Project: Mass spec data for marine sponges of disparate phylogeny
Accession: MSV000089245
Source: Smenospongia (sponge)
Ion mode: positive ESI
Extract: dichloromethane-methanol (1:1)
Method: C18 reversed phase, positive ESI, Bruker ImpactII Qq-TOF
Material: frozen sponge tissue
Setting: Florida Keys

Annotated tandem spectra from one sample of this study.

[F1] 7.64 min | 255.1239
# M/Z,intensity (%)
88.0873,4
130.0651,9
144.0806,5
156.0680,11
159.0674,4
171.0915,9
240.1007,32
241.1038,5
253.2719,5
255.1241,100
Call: C14H15N4O+; most likely C14H14N4O as [M+H]+. No structure assigned. Estimated probability 0.94.
Chance of each structure for C14H14N4O [M+H]+: [H]N=C1N(C)C(=O)C(=Cc2c[nH]c3ccccc23)N1C (20%) | CN=C1N=C(O)C(=Cc2c[nH]c3ccccc23)N1C (20%) | CNc1nc(C=C2C=Nc3ccccc32)c(O)n1C (11%) | other (49%)
Assigned peaks: 255.1241: C14H15N4O+ (precursor) | 240.1007: C13H12N4O+• | 171.0915: C11H11N2+ loss of C3H4N2O | 159.0674: C8H7N4+ loss of C6H8O | 156.0680: C10H8N2+• | 144.0806: C10H10N+ | 130.0651: C9H8N+

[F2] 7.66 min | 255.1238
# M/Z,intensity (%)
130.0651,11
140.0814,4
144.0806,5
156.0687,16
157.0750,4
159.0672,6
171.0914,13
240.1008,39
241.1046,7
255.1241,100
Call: C14H15N4O+; most likely C14H14N4O as [M+H]+. No structure assigned. Estimated probability 0.94.
Chance of each structure for C14H14N4O [M+H]+: [H]N=C1N(C)C(=O)C(=Cc2c[nH]c3ccccc23)N1C (20%) | CN=C1N=C(O)C(=Cc2c[nH]c3ccccc23)N1C (20%) | CNc1nc(C=C2C=Nc3ccccc32)c(O)n1C (11%) | other (49%)
Assigned peaks: 255.1241: C14H15N4O+ (precursor) | 240.1008: C13H12N4O+• | 171.0914: C11H11N2+ loss of C3H4N2O | 159.0672: C8H7N4+ loss of C6H8O | 156.0687: C10H8N2+• | 144.0806: C10H10N+ | 140.0814: C6H10N3O+ | 130.0651: C9H8N+

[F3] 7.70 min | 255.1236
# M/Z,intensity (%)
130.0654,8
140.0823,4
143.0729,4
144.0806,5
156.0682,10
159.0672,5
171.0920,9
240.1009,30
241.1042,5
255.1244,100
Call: C14H15N4O+; most likely C14H14N4O as [M+H]+. No structure assigned. Estimated probability 0.94.
Chance of each structure for C14H14N4O [M+H]+: [H]N=C1N(C)C(=O)C(=Cc2c[nH]c3ccccc23)N1C (20%) | CN=C1N=C(O)C(=Cc2c[nH]c3ccccc23)N1C (20%) | CNc1nc(C=C2C=Nc3ccccc32)c(O)n1C (11%) | other (49%)
Assigned peaks: 255.1244: C14H15N4O+ (precursor) | 240.1009: C13H12N4O+• | 171.0920: C11H11N2+ loss of C3H4N2O | 159.0672: C8H7N4+ loss of C6H8O | 156.0682: C10H8N2+• | 144.0806: C10H10N+ | 143.0729: C10H9N+• | 140.0823: C6H10N3O+ | 130.0654: C9H8N+

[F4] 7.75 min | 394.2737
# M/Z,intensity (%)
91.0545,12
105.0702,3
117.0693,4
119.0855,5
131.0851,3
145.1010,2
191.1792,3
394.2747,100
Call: Tentative composition C26H36NO2+. Estimated probability 0.89.
Assigned peaks: 394.2747: C26H36NO2+ (precursor) | 145.1010: C11H13+ | 131.0851: C10H11+ | 119.0855: C9H11+ | 117.0693: C9H9+ | 105.0702: C8H9+ | 91.0545: C7H7+

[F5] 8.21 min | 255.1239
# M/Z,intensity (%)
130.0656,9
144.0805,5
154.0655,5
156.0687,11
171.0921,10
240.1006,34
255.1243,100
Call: C14H15N4O+; most likely C14H14N4O as [M+H]+. No structure assigned. Estimated probability 0.97.
Chance of each structure for C14H14N4O [M+H]+: [H]N=C1N(C)C(=O)C(=Cc2c[nH]c3ccccc23)N1C (39%) | CN=C1N=C(O)C(=Cc2c[nH]c3ccccc23)N1C (20%) | CNC1=NC(=Cc2c[nH]c3ccccc23)C(=O)N1C (7%) | other (34%)
Assigned peaks: 255.1243: C14H15N4O+ (precursor) | 240.1006: C13H12N4O+• | 171.0921: C11H11N2+ loss of C3H4N2O | 156.0687: C10H8N2+• | 154.0655: C11H8N+ | 144.0805: C10H10N+ | 130.0656: C9H8N+
